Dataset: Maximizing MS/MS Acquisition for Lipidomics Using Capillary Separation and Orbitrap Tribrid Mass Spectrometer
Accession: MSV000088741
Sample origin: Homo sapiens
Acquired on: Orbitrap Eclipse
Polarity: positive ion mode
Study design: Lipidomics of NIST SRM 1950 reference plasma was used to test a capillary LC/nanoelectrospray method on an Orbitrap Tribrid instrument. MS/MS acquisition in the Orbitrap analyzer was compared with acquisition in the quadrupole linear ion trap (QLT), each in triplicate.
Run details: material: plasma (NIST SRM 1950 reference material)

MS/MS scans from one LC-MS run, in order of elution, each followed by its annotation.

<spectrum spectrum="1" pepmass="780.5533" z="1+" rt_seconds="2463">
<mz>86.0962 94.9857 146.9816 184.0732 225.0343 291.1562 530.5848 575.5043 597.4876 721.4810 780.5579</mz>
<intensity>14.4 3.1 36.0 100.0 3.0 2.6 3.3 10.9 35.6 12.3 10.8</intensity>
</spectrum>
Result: Ion formula C42H80NNaO8P+; adduct and structure open. Likely class: Glycerophospholipids.
Annotated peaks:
  86.0962 = C5H12N+
  146.9816 = C2H5NaO4P+
  597.4876 = C39H65O4+
  780.5579 = C42H80NNaO8P+ (precursor)

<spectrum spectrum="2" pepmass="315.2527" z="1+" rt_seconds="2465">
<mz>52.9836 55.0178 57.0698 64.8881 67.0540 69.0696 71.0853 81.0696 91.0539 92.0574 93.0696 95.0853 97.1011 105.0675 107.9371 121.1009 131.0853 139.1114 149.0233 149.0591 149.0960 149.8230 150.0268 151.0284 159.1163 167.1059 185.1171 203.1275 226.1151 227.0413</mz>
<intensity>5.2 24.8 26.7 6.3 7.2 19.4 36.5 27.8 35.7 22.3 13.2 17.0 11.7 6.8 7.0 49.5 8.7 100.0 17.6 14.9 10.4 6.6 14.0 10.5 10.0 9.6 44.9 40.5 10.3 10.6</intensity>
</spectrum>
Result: Ion C18H35O4+, likely [M+H]+ of C18H34O4; structure open.
Chance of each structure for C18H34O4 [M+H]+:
  Dibutyl sebacate, CCCCOC(=O)CCCCCCCCC(=O)OCCCC (0.20)
  bis(2-methylpropyl) decanedioate, CC(C)COC(=O)CCCCCCCCC(=O)OCC(C)C (0.05)
  10-octoxy-10-oxodecanoic acid, CCCCCCCCOC(=O)CCCCCCCCC(=O)O (0.04)
  10-(2-ethylhexoxy)-10-oxodecanoic acid, CCCCC(CC)COC(=O)CCCCCCCCC(=O)O (0.03)
  other (0.68)
Annotated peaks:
  55.0178 = C3H3O+
  57.0698 = C4H9+
  67.0540 = C5H7+
  69.0696 = C5H9+
  71.0853 = C5H11+
  81.0696 = C6H9+
  91.0539 = C7H7+
  93.0696 = C7H9+
  95.0853 = C7H11+
  97.1011 = C7H13+
  121.1009 = C9H13+
  131.0853 = C10H11+
  139.1114 = C9H15O+
  149.0960 = C10H13O+
  159.1163 = C12H15+
  167.1059 = C10H15O2+
  185.1171 = C10H17O3+
  203.1275 = C10H19O4+

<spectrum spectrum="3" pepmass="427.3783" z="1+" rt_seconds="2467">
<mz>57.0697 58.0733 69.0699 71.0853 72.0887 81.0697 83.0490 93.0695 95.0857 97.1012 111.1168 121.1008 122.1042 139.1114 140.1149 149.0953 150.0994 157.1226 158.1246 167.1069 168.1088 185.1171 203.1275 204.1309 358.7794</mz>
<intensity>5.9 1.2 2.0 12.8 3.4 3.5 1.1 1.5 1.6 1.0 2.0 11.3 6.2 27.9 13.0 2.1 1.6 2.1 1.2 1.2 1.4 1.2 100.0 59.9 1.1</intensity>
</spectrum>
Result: Ion C26H51O4+, likely [M+H]+ of C26H50O4; structure open. Likely class: Fatty Acyls.
Chance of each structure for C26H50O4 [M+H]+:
  bis (2ethylhexyl) sebacate, CCCCC(CC)COC(=O)CCCCCCCCC(=O)OCC(CC)CCCC (0.30)
  Dioctyl sebacate, CCCCCCCCOC(=O)CCCCCCCCC(=O)OCCCCCCCC (0.18)
  bis(6-methylheptyl) decanedioate, CC(C)CCCCCOC(=O)CCCCCCCCC(=O)OCCCCCC(C)C (0.05)
  bis(2-ethylhexyl) 2-ethyloctanedioate, CCCCC(CC)COC(=O)CCCCCC(CC)C(=O)OCC(CC)CCCC (0.04)
  other (0.43)
Annotated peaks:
  57.0697 = C4H9+
  71.0853 = C5H11+
  121.1008 = C9H13+
  139.1114 = C9H15O+
  203.1275 = C10H19O4+

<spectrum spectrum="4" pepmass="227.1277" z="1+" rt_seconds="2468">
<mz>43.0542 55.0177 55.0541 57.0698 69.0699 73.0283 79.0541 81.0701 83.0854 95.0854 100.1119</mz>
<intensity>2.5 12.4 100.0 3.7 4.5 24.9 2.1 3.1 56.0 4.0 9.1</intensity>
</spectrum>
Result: Ion formula C12H19O4+; adduct and structure open.
Annotated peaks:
  55.0177 = C3H3O+
  55.0541 = C4H7+
  69.0699 = C5H9+
  73.0283 = C3H5O2+
  83.0854 = C6H11+
  95.0854 = C7H11+

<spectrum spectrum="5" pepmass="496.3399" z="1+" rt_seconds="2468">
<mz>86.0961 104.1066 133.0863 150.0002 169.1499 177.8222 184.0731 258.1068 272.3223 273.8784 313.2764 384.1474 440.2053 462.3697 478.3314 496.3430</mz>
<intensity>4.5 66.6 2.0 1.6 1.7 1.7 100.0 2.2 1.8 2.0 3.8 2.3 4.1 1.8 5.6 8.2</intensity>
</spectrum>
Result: Level 3: LPC 16:0 | C24H50NO7P | [M+H]+. Branching and the place of the chain on the backbone are not determined.
Annotated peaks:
  86.0961 = C5H12N+
  104.1066 = C5H14NO+
  184.0731 = C5H15NO4P+
  496.3430 = C24H51NO7P+ (precursor)

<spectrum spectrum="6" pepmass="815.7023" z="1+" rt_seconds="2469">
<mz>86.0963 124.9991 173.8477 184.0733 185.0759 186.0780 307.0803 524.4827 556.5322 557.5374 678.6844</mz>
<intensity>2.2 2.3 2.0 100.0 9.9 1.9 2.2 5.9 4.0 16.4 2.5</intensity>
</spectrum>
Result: Lipid: SM 42:1;O2 (C47H95N2O6P, [M+H]+). Only the total of carbons and double bonds is known.
Annotated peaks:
  184.0733 = C5H15NO4P+

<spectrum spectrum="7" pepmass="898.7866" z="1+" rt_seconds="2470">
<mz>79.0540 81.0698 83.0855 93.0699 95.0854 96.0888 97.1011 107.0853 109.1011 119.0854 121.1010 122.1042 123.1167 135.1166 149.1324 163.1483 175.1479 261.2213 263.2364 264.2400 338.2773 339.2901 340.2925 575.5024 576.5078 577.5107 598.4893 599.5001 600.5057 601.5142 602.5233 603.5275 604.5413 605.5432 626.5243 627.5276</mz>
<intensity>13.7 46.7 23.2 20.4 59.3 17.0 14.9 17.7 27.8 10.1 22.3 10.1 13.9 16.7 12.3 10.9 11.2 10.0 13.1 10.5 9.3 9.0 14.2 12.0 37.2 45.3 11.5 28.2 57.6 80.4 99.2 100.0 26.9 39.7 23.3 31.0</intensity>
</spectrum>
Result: triacylglycerol; TG 54:5; C57H100O6; [M+NH4]+.
Annotated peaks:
  79.0540 = C6H7+
  81.0698 = C6H9+
  83.0855 = C6H11+
  93.0699 = C7H9+
  95.0854 = C7H11+
  97.1011 = C7H13+
  107.0853 = C8H11+
  109.1011 = C8H13+
  119.0854 = C9H11+
  121.1010 = C9H13+
  123.1167 = C9H15+
  135.1166 = C10H15+
  149.1324 = C11H17+
  163.1483 = C12H19+
  175.1479 = C13H19+
  261.2213 = C18H29O+
  263.2364 = C18H31O+
  575.5024 = C37H67O4+
  576.5078 = C37H68O4+•
  599.5001 = C39H67O4+
  602.5233 = C39H70O4+•
  604.5413 = C39H72O4+•
  626.5243 = C41H70O4+•

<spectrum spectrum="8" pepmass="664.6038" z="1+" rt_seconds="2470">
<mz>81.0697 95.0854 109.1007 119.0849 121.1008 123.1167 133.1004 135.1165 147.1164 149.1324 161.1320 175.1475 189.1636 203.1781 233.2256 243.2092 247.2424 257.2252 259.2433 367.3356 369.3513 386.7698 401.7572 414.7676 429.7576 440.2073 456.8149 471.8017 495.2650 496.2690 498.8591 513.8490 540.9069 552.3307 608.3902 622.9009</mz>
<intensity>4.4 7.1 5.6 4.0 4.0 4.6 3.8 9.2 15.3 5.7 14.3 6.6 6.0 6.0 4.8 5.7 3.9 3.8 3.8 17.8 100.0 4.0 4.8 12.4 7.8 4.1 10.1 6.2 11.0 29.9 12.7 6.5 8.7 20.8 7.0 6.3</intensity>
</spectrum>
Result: Fragments are those of a cholesteryl ester. Mass fits CE 18:3, C45H74O2, as [M+NH4]+.
Annotated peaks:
  81.0697 = C6H9+
  95.0854 = C7H11+
  109.1007 = C8H13+
  119.0849 = C9H11+
  121.1008 = C9H13+
  123.1167 = C9H15+
  135.1165 = C10H15+
  147.1164 = C11H15+
  149.1324 = C11H17+
  161.1320 = C12H17+
  175.1475 = C13H19+
  189.1636 = C14H21+
  203.1781 = C15H23+
  233.2256 = C17H29+
  243.2092 = C18H27+
  367.3356 = C27H43+
  369.3513 = C27H45+

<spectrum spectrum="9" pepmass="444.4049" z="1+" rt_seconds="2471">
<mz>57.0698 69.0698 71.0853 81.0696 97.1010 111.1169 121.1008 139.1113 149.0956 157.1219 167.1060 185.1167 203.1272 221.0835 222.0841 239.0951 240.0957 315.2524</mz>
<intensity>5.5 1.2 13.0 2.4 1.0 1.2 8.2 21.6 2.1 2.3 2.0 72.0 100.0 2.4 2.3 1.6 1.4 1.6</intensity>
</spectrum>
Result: Ion formula C26H54NO4+; adduct and structure open. Likely class: Fatty Acyls.
Annotated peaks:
  57.0698 = C4H9+
  71.0853 = C5H11+
  121.1008 = C9H13+
  139.1113 = C9H15O+
  185.1167 = C10H17O3+
  203.1272 = C10H19O4+

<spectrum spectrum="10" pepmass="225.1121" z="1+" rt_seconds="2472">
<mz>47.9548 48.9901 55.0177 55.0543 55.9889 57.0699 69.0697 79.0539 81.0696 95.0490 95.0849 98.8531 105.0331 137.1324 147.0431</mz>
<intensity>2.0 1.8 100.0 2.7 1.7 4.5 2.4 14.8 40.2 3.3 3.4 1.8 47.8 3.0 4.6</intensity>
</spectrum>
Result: Ion formula C12H17O4+; adduct and structure open.
Annotated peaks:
  55.0177 = C3H3O+
  57.0699 = C4H9+
  79.0539 = C6H7+
  81.0696 = C6H9+
  105.0331 = C7H5O+
  147.0431 = C9H7O2+ (loss of C3H10O2)

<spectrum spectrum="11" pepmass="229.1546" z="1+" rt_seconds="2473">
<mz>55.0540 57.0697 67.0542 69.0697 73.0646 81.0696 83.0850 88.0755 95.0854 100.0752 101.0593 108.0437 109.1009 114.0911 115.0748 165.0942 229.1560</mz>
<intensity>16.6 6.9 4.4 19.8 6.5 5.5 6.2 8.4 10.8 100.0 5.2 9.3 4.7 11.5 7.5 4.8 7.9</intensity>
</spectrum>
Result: Best ion formula, uncertain: C11H21N2O3+.
Annotated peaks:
  55.0540 = C4H7+
  57.0697 = C4H9+
  67.0542 = C5H7+
  69.0697 = C5H9+
  73.0646 = C4H9O+
  81.0696 = C6H9+
  83.0850 = C6H11+
  88.0755 = C4H10NO+
  95.0854 = C7H11+
  100.0752 = C5H10NO+
  101.0593 = C5H9O2+
  108.0437 = C6H6NO+
  109.1009 = C8H13+
  114.0911 = C6H12NO+
  115.0748 = C6H11O2+
  229.1560 = C11H21N2O3+ (precursor)

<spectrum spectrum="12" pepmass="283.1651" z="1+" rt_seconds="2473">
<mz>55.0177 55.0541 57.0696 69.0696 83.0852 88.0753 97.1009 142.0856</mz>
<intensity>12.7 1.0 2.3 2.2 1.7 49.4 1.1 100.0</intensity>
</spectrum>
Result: Best ion formula, uncertain: C14H23N2O4+.
Annotated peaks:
  55.0177 = C3H3O+
  88.0753 = C4H10NO+
  142.0856 = C7H12NO2+

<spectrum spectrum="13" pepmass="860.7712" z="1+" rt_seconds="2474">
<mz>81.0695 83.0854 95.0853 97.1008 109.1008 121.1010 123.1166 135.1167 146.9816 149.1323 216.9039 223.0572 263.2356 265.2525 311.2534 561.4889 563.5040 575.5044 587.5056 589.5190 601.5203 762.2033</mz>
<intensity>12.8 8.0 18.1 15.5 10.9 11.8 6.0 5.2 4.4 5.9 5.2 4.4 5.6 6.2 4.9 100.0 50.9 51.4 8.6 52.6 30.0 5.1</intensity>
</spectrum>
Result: Lipid: TG 51:3 (C54H98O6, [M+NH4]+).
Annotated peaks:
  81.0695 = C6H9+
  83.0854 = C6H11+
  95.0853 = C7H11+
  97.1008 = C7H13+
  109.1008 = C8H13+
  121.1010 = C9H13+
  123.1166 = C9H15+
  135.1167 = C10H15+
  149.1323 = C11H17+
  263.2356 = C18H31O+
  265.2525 = C18H33O+
  589.5190 = C38H69O4+

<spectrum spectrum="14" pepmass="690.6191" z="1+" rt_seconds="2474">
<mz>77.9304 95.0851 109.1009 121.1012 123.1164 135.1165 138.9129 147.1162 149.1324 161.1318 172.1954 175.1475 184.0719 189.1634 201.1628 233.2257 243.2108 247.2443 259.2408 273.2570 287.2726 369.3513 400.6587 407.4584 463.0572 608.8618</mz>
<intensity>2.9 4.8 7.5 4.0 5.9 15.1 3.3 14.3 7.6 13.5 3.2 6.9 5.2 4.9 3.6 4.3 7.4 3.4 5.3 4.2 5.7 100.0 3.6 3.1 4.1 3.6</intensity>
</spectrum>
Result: Lipid: CE 20:4 (C47H76O2, [M+NH4]+).
Annotated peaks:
  95.0851 = C7H11+
  109.1009 = C8H13+
  123.1164 = C9H15+
  135.1165 = C10H15+
  147.1162 = C11H15+
  149.1324 = C11H17+
  161.1318 = C12H17+
  175.1475 = C13H19+
  189.1634 = C14H21+
  233.2257 = C17H29+
  243.2108 = C18H27+
  259.2408 = C19H31+
  273.2570 = C20H33+
  287.2726 = C21H35+
  369.3513 = C27H45+

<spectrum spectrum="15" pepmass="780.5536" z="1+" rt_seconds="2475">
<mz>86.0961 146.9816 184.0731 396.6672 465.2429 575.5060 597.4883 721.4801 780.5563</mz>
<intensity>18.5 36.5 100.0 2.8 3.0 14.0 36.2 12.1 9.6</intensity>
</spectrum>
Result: Ion formula C42H80NNaO8P+; adduct and structure open. Likely class: Glycerophospholipids.
Annotated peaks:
  86.0961 = C5H12N+
  146.9816 = C2H5NaO4P+
  575.5060 = C40H65NO+•
  780.5563 = C42H80NNaO8P+ (precursor)

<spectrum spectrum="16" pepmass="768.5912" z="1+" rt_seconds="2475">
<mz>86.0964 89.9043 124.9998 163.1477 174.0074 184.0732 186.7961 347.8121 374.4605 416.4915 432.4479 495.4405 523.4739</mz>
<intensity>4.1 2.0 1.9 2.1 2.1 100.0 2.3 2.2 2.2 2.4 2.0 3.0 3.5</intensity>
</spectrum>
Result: ether phosphatidylcholine; PC O-36:4; C44H82NO7P; [M+H]+.
Annotated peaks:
  86.0964 = C5H12N+
  184.0732 = C5H15NO4P+

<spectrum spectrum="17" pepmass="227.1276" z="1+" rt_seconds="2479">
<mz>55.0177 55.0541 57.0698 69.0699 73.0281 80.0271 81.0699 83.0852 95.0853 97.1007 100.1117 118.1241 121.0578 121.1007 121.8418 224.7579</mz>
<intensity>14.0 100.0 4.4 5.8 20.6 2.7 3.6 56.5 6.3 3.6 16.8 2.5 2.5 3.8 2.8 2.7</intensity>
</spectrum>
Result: Ion C12H19O4+, likely [M+H]+ of C12H18O4; structure open.
Chance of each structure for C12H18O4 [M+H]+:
  1,6-Bis(acryloyloxy)hexane, C=CC(=O)OCCCCCCOC(=O)C=C (0.48)
  (3-methyl-5-prop-2-enoyloxypentyl) prop-2-enoate, C=CC(=O)OCCC(C)CCOC(=O)C=C (0.07)
  2-prop-2-enoyloxyhexyl prop-2-enoate, C=CC(=O)OCC(CCCC)OC(=O)C=C (0.04)
  5-prop-2-enoyloxyhexyl prop-2-enoate, C=CC(=O)OCCCCC(C)OC(=O)C=C (0.04)
  other (0.37)
Annotated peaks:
  55.0177 = C3H3O+
  55.0541 = C4H7+
  57.0698 = C4H9+
  69.0699 = C5H9+
  73.0281 = C3H5O2+
  83.0852 = C6H11+
  95.0853 = C7H11+

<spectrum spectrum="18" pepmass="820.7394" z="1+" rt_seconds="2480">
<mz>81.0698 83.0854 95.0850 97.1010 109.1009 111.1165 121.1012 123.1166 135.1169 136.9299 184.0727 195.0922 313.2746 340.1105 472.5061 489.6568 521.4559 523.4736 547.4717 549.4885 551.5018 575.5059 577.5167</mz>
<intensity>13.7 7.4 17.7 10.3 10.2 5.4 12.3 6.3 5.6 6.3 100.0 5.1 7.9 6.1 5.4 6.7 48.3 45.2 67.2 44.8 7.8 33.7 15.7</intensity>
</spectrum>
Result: triacylglycerol; TG 48:2; C51H94O6; [M+NH4]+.
Annotated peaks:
  81.0698 = C6H9+
  83.0854 = C6H11+
  95.0850 = C7H11+
  97.1010 = C7H13+
  109.1009 = C8H13+
  111.1165 = C8H15+
  121.1012 = C9H13+
  123.1166 = C9H15+
  135.1169 = C10H15+
  521.4559 = C33H61O4+
  547.4717 = C35H63O4+
  551.5018 = C35H67O4+
  577.5167 = C37H69O4+
